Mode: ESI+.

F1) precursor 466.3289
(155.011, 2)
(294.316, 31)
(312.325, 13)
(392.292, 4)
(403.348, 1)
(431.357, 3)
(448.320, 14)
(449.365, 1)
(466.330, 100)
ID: C23H49NO6P+; most likely C23H48NO6P as [M+H]+. No structure assigned. Observed at 168 s.
Peak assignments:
- 466.330 C23H49NO6P+ precursor
- 448.320 C23H47NO5P+
- 392.292 C20H43NO4P+
- 312.325 C20H42NO+
- 294.316 C20H40N+
- 155.011 C3H8O5P+

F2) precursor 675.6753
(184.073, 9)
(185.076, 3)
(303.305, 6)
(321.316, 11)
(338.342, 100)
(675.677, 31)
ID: Composition C44H87N2O2+; not identified further. Likely class: Fatty Acyls. Observed at 267 s.
Peak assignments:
- 675.677 C44H87N2O2+ precursor
- 338.342 C22H44NO+
- 321.316 C22H41O+
- 303.305 C22H39+

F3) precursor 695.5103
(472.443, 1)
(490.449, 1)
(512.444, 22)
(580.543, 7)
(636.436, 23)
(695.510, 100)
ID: [M+Na]+ of SM 32:2;O2, C37H73N2O6P. Observed at 269 s.
Peak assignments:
- 695.510 C37H73N2NaO6P+ precursor
- 636.436 C34H64NNaO6P+

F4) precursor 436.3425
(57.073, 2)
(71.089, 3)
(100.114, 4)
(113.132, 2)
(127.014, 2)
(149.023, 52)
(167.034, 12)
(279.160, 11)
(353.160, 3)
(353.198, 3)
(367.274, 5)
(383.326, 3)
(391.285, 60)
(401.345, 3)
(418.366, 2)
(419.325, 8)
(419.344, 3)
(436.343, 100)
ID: C26H46NO4+; most likely C26H42O4 as [M+NH4]+. No structure assigned. Observed at 186 s.
Peak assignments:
- 436.343 C26H46NO4+ precursor
- 391.285 C24H39O4+
- 279.160 C16H23O4+
- 167.034 C8H7O4+
- 149.023 C8H5O3+

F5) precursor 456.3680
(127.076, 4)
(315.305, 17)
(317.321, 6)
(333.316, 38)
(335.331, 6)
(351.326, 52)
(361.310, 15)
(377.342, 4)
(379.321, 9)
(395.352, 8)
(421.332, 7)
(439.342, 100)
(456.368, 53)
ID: C26H50NO5+; most likely C26H46O5 as [M+NH4]+. No structure assigned. Observed at 236 s.
Possible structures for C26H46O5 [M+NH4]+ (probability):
- CCCCCCCCCCCCCCCCCC=C1CC(CO)(COC(C)=O)OC1=O: 0.46
- not listed: 0.54
Peak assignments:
- 456.368 C26H50NO5+ precursor
- 439.342 C26H47O5+
- 421.332 C26H45O4+
- 395.352 C25H47O3+
- 379.321 C24H43O3+
- 361.310 C24H41O2+
- 351.326 C23H43O2+
- 335.331 C23H43O+
- 333.316 C23H41O+
- 317.321 C23H41+
- 315.305 C23H39+
- 127.076 C7H11O2+

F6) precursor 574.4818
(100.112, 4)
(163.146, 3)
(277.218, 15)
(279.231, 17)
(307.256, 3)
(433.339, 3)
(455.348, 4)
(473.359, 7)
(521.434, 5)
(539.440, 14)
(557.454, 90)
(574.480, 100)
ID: Composition C36H64NO4+; not identified further. Observed at 208 s.
Peak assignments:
- 574.480 C36H64NO4+ precursor
- 557.454 C36H61O4+
- 521.434 C36H57O2+
- 277.218 C18H29O2+

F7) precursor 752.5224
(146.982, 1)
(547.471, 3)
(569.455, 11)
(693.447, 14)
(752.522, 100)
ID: C40H76NNaO8P+; most likely C40H76NO8P as [M+Na]+. No structure assigned. Observed at 336 s.
Peak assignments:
- 752.522 C40H76NNaO8P+ precursor
- 693.447 C37H67NaO8P+
- 146.982 C2H5NaO4P+

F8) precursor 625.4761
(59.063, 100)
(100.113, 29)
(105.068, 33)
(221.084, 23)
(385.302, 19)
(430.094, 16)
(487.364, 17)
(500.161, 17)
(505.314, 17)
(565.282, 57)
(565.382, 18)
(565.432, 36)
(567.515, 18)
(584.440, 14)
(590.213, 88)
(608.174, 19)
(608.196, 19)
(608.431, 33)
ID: No confident match or formula. Observed at 274 s.

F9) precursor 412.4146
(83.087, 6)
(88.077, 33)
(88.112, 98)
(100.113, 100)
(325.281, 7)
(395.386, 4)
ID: C26H54NO2+; most likely C26H53NO2 as [M+H]+. No structure assigned. Observed at 240 s.
Possible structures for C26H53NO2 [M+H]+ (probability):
- CCCCCCCCCCCCCCCCCCCC(=O)NCCCCCCO (in silico): 0.18
- N-(1-hydroxyhexan-2-yl)icosanamide, CCCCCCCCCCCCCCCCCCCC(=O)NC(CO)CCCC: 0.11
- not listed: 0.71
Peak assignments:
- 100.113 C6H14N+
- 88.112 C5H14N+
- 88.077 C4H10NO+
- 83.087 C6H11+

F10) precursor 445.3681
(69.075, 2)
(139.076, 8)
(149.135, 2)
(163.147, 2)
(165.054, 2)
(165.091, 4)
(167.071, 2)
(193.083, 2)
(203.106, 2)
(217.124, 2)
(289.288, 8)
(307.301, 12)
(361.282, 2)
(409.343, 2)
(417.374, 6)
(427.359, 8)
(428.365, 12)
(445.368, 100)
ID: Tentative composition C29H49O3+. Observed at 301 s.
Peak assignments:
- 445.368 C29H49O3+ precursor
- 428.365 C29H48O2+•
- 427.359 C29H47O2+
- 417.374 C28H49O2+
- 307.301 C21H39O+
- 289.288 C21H37+
- 217.124 C14H17O2+
- 203.106 C13H15O2+
- 167.071 C9H11O3+
- 165.091 C10H13O2+
- 165.054 C9H9O3+
- 139.076 C8H11O2+

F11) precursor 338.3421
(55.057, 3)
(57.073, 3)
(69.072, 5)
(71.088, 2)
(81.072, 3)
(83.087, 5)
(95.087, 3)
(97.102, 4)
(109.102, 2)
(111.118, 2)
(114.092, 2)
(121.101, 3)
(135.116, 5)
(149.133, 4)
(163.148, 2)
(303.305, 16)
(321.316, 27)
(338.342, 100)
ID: Composition C22H44NO+; not identified further. Observed at 265 s.
Peak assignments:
- 338.342 C22H44NO+ precursor
- 321.316 C22H41O+
- 303.305 C22H39+
- 163.148 C12H19+
- 149.133 C11H17+
- 135.116 C10H15+
- 121.101 C9H13+
- 114.092 C6H12NO+
- 111.118 C8H15+
- 109.102 C8H13+
- 97.102 C7H13+

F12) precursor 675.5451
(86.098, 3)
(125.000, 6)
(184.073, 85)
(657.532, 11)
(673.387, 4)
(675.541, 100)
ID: sphingomyelin; SM 32:1;O2; C37H75N2O6P; [M+H]+. Sum composition; the individual chains are not resolved. Observed at 302 s.
Peak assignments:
- 675.541 C37H76N2O6P+ precursor
- 657.532 C37H74N2O5P+
- 184.073 C5H15NO4P+
- 125.000 C2H6O4P+

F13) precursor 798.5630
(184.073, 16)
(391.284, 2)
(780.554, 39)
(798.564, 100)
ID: C44H81NO9P+; most likely C44H80NO9P as [M+H]+. No structure assigned. Observed at 293 s.
Peak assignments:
- 798.564 C44H81NO9P+ precursor
- 780.554 C44H79NO8P+
- 391.284 C24H39O4+
- 184.073 C5H15NO4P+

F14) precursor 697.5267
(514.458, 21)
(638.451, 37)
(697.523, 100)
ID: [M+Na]+ of SM 32:1;O2, C37H75N2O6P. Observed at 302 s.
Peak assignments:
- 697.523 C37H75N2NaO6P+ precursor
- 638.451 C34H66NNaO6P+
- 514.458 C32H61NNaO2+

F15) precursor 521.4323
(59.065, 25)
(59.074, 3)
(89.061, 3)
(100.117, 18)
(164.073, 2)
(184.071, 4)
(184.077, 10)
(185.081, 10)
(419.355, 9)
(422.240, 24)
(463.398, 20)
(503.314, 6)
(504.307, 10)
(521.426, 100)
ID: Not annotated. Observed at 224 s.

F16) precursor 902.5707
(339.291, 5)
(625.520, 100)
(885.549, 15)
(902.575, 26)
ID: C47H85NO13P+; most likely C47H81O13P as [M+NH4]+. No structure assigned. Observed at 322 s.
Peak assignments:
- 902.575 C47H85NO13P+ precursor
- 885.549 C47H82O13P+
- 339.291 C21H39O3+

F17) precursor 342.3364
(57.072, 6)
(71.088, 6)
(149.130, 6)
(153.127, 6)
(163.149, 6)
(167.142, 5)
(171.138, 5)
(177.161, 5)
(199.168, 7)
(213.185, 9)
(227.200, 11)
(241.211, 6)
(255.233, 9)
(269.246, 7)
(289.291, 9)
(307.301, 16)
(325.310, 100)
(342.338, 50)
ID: Composition C21H44NO2+; not identified further. Observed at 239 s.
Possible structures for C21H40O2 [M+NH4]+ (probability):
- 10-[(1R,2S)-2-octylcyclopropyl]decanoic acid, CCCCCCCCC1CC1CCCCCCCCCC(=O)O: 0.10
- not listed: 0.90
Peak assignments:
- 342.338 C21H44NO2+ precursor
- 325.310 C21H41O2+
- 307.301 C21H39O+
- 289.291 C21H37+
- 255.233 C16H31O2+
- 227.200 C14H27O2+
- 213.185 C13H25O2+
- 199.168 C12H23O2+
- 171.138 C10H19O2+
- 167.142 C11H19O+
- 163.149 C12H19+
- 153.127 C10H17O+

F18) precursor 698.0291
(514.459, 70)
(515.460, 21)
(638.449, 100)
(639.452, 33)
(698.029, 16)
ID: Unassigned. Observed at 304 s.

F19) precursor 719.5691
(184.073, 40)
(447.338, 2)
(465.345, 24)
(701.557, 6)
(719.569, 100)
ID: C39H80N2O7P+; most likely C39H79N2O7P as [M+H]+. No structure assigned. Observed at 288 s.
Peak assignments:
- 719.569 C39H80N2O7P+ precursor
- 701.557 C39H78N2O6P+
- 465.345 C23H50N2O5P+
- 184.073 C5H15NO4P+

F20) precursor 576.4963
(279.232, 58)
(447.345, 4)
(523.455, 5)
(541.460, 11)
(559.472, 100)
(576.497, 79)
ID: C36H66NO4+; most likely C36H62O4 as [M+NH4]+. No structure assigned. Likely class: Fatty Acyls. Observed at 238 s.
Peak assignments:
- 576.497 C36H66NO4+ precursor
- 559.472 C36H63O4+
- 541.460 C36H61O3+
- 523.455 C36H59O2+
- 279.232 C18H31O2+

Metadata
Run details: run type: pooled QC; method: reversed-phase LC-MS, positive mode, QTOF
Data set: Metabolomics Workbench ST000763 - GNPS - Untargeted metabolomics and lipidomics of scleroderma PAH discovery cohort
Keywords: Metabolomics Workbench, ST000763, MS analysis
